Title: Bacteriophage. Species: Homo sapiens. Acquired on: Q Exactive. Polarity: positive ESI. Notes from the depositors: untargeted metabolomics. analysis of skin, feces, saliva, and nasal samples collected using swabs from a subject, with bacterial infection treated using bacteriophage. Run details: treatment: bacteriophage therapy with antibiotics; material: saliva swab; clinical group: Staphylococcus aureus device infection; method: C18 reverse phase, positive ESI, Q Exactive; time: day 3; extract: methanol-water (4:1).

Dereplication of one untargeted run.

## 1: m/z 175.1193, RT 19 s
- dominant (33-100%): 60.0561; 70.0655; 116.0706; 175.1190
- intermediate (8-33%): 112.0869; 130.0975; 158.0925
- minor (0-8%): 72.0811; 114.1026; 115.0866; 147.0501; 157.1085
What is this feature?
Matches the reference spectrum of Arginine. Formula C6H14N4O2, ion [M+H]+, structure N=C(N)NCCCC(N)C(=O)O.
Fragment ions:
- 70.0655 C4H8N+
- 72.0811 C4H10N+
- 112.0869 C5H10N3+ (CH5NO2 lost)
- 114.1026 C5H12N3+ (CH3NO2 lost)
- 115.0866 C5H11N2O+ (CH4N2O lost)
- 116.0706 C5H10NO2+ (CH5N3 lost)
- 130.0975 C5H12N3O+ (CH3NO lost)
- 157.1085 C6H13N4O+ (H2O lost)
- 158.0925 C6H12N3O2+ (NH3 lost)
- 175.1190 precursor

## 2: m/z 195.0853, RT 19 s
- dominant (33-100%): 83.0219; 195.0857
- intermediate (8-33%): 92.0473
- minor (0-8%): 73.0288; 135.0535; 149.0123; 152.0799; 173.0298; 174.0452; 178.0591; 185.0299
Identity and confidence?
Likely formula C6H12N4O2 ([M+Na]+, ion C6H12N4NaO2+).
Fragment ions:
- 73.0288 C3H5O2+
- 92.0473 C4H7NNa+
- 152.0799 C5H11N3NaO+ (HNCO lost)
- 178.0591 C6H9N3NaO2+ (NH3 lost)
- 195.0857 precursor
Candidates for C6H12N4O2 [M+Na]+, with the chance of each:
- 1-(carbamoylamino)but-1-enylurea, CCC=C(NC(N)=O)NC(N)=O, p=15%
- NC(=O)NC1CCCN1C(N)=O (in silico), p=13%
- Crotonylidene diurea, CC1CC(NC(N)=O)NC(=O)N1, p=5%
- [1-(carbamoylamino)cyclobutyl]urea, NC(=O)NC1(NC(N)=O)CCC1, p=5%
- not listed, p=62%

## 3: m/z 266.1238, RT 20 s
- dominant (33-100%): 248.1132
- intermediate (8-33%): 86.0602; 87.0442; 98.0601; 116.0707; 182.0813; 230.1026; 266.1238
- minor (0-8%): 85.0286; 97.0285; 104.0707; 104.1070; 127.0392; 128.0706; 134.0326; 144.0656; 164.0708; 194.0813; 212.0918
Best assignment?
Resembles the [M+H]+ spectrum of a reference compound (O=CC(NCC(O)CO)C(O)C(O)C(O)CO, m/z 254.1234); the precursor differs by +C. (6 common, 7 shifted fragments) That gives C10H19NO7 ([M+H]+). The link is tentative.
Fragment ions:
- 85.0286 C4H5O2+
- 86.0602 C4H8NO+
- 97.0285 C5H5O2+
- 98.0601 C5H8NO+
- 104.0707 C4H10NO2+
- 116.0707 C5H10NO2+
- 127.0392 C6H7O3+
- 128.0706 C6H10NO2+
- 144.0656 C6H10NO3+
- 164.0708 C9H10NO2+
- 182.0813 C9H12NO3+ (CH8O4 lost)
- 194.0813 C10H12NO3+ (H8O4 lost)
- 212.0918 C10H14NO4+ (3 H2O lost)
- 230.1026 C10H16NO5+ (2 H2O lost)
- 248.1132 C10H18NO6+ (H2O lost)
- 266.1238 precursor

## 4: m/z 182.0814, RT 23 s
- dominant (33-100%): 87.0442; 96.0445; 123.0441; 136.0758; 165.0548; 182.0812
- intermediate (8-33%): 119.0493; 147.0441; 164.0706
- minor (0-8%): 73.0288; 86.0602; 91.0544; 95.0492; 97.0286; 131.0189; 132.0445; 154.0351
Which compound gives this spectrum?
Tentative: Tyrosine (C9H11NO3, [M+H]+), NC(Cc1ccc(O)cc1)C(=O)O, or a close isomer. Class: Carboxylic acids and derivatives.
Fragment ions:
- 91.0544 C7H7+ (C2H5NO3 lost)
- 95.0492 C6H7O+ (C3H5NO2 lost)
- 119.0493 C8H7O+ (CH5NO2 lost)
- 123.0441 C7H7O2+ (C2H5NO lost)
- 136.0758 C8H10NO+ (CH2O2 lost)
- 147.0441 C9H7O2+ (H2O + NH3 lost)
- 165.0548 C9H9O3+ (NH3 lost)
- 182.0812 precursor

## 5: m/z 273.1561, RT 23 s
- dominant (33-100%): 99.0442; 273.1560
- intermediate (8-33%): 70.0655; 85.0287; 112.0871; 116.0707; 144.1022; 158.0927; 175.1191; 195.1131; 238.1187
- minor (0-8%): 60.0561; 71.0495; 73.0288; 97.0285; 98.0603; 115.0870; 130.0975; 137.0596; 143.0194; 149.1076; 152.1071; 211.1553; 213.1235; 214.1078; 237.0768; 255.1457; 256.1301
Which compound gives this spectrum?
Likely formula C11H20N4O4 ([M+H]+, ion C11H21N4O4+). Likely class: Carboxylic acids and derivatives.
Fragment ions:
- 70.0655 C4H8N+
- 71.0495 C4H7O+
- 73.0288 C3H5O2+
- 85.0287 C4H5O2+
- 97.0285 C5H5O2+
- 98.0603 C5H8NO+
- 99.0442 C5H7O2+
- 112.0871 C5H10N3+
- 115.0870 C5H11N2O+
- 116.0707 C5H10NO2+
- 130.0975 C5H12N3O+
- 137.0596 C8H9O2+
- 144.1022 C7H14NO2+
- 149.1076 C9H13N2+
- 152.1071 C9H14NO+
- 158.0927 C6H12N3O2+
- 175.1191 C6H15N4O2+ (C5H6O2 lost)
- 195.1131 C10H15N2O2+ (CH6N2O2 lost)
- 211.1553 C10H19N4O+ (CH2O3 lost)
- 213.1235 C10H17N2O3+ (CH4N2O lost)
- 214.1078 C10H16NO4+ (CH5N3 lost)
- 238.1187 C11H16N3O3+ (H2O + NH3 lost)
- 255.1457 C11H19N4O3+ (H2O lost)
- 256.1301 C11H18N3O4+ (NH3 lost)
- 273.1560 precursor

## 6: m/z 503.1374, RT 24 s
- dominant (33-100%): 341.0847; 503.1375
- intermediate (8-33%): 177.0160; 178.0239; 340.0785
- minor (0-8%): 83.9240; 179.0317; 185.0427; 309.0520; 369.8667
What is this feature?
Likely formula C19H28O14 ([M+Na]+, ion C19H28NaO14+). Likely class: Organooxygen compounds.
Fragment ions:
- 177.0160 C7H6NaO4+
- 178.0239 C7H7NaO4+•
- 179.0317 C7H8NaO4+
- 185.0427 C6H10NaO5+
- 341.0847 C13H18NaO9+
- 503.1375 precursor
Candidates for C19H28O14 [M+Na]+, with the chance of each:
- COc1cc(O)cc(OC2OC(CO)C(O)C(O)C2O)c1OC1OC(CO)C(O)C(O)C1O (in silico), p=11%
- COc1c(OC2OC(CO)C(O)C(O)C2O)ccc(OC2OC(CO)C(O)C(O)C2O)c1O (in silico), p=4%
- COc1cc(OC2OC(CO)C(O)C(O)C2O)cc(O)c1OC1OC(CO)C(O)C(O)C1O (in silico), p=4%
- not listed, p=81%

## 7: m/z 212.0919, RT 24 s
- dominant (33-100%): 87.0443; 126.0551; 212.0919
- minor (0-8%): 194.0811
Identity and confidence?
Likely formula C10H13NO4 ([M+H]+, ion C10H14NO4+).
Fragment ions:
- 87.0443 C4H7O2+
- 126.0551 C6H8NO2+ (C4H6O2 lost)
- 194.0811 C10H12NO3+ (H2O lost)
- 212.0919 precursor
Candidates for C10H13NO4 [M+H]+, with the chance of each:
- 4-(3-hydroxy-2-methyl-4-oxo-1-pyridinyl)butanoic acid, Cc1c(O)c(=O)ccn1CCCC(=O)O, p=12%
- 4-[5-hydroxy-2-(hydroxymethyl)pyridin-1-ium-1-yl]butanoate, O=C([O-])CCC[n+]1cc(O)ccc1CO, p=4%
- not listed, p=84%

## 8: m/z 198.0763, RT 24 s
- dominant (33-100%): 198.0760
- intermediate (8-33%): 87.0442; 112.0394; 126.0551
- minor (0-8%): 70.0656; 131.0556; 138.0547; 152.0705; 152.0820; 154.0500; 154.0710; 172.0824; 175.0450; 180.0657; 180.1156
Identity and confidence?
Ion formula C9H12NO4+; adduct and structure open.
Fragment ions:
- 70.0656 C4H8N+
- 87.0442 C4H7O2+
- 112.0394 C5H6NO2+ (C4H6O2 lost)
- 126.0551 C6H8NO2+ (C3H4O2 lost)
- 138.0547 C7H8NO2+ (C2H4O2 lost)
- 152.0705 C8H10NO2+ (CH2O2 lost)
- 154.0500 C7H8NO3+ (C2H4O lost)
- 180.0657 C9H10NO3+ (H2O lost)
- 198.0760 precursor

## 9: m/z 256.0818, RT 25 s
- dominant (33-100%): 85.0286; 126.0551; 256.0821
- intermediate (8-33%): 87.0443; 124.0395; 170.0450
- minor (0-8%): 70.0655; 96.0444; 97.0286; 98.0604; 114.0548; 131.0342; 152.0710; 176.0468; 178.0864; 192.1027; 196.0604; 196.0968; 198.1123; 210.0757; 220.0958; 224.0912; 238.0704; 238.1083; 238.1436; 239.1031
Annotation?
Ion formula C11H14NO6+; adduct and structure open.
Fragment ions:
- 70.0655 C4H8N+
- 85.0286 C4H5O2+
- 87.0443 C4H7O2+
- 97.0286 C5H5O2+
- 124.0395 C6H6NO2+
- 126.0551 C6H8NO2+
- 131.0342 C5H7O4+
- 170.0450 C7H8NO4+ (C4H6O2 lost)
- 238.0704 C11H12NO5+ (H2O lost)
- 256.0821 precursor
Candidates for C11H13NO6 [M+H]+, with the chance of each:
- 2-(3-hydroxy-2-methyl-4-oxo-1-pyridinyl)pentanedioic acid, Cc1c(O)c(=O)ccn1C(CCC(=O)O)C(=O)O, p=13%
- not listed, p=87%

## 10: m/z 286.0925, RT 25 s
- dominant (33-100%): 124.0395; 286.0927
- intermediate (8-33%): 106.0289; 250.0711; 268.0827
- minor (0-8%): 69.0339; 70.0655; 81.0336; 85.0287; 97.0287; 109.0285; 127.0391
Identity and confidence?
Ion formula C12H16NO7+; adduct and structure open.
Fragment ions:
- 70.0655 C4H8N+
- 85.0287 C4H5O2+
- 106.0289 C6H4NO+
- 124.0395 C6H6NO2+
- 250.0711 C12H12NO5+ (2 H2O lost)
- 268.0827 C12H14NO6+ (H2O lost)
- 286.0927 precursor
Candidates, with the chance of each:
- Buchananine, O=C(OCC1OC(O)C(O)C(O)C1O)c1cccnc1 as [M+H]+, p=25%
- O=CC(O)C(O)C(O)C(O)COC(=O)c1ccncc1 as [M+H]+, p=6%
- O=CC(O)C(O)C(O)C(O)COC(=O)c1cccnc1 as [M+H]+, p=5%
- N-Glucosylnicotinate, O=C(O)c1ccc[n+](C2OC(CO)C(O)C(O)C2O)c1 as [M]+, p=3%
- not listed, p=61%

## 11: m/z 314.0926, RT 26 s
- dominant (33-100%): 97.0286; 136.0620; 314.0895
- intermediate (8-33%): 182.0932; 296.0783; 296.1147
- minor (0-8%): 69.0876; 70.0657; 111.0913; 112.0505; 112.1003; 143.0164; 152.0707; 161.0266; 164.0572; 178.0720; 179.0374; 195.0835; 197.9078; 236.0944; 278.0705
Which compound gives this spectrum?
Level 3: C11H15N5O4S | [M+H]+ | 5'-Deoxy-5'-(methylsulfinyl)adenosine or isomer | c1nc(N)c2ncn(C3OC(CS(C)=O)C(O)C3O)c2n1.
Fragment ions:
- 70.0657 C4H8N+
- 97.0286 C5H5O2+
- 136.0620 C5H6N5+
- 143.0164 C6H7O2S+
- 152.0707 C8H10NO2+
- 164.0572 C6H6N5O+
- 178.0720 C7H8N5O+
- 314.0895 precursor

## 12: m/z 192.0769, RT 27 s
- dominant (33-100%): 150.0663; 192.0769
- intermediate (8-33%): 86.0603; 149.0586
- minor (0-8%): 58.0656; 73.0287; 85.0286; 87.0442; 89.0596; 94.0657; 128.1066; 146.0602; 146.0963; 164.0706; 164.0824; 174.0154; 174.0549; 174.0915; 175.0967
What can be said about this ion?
Best ion formula, uncertain: C9H10N3O2+.
Fragment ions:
- 87.0442 C4H7O2+
- 149.0586 C7H7N3O+•
- 150.0663 C7H8N3O+ (C2H2O lost)
- 192.0769 precursor
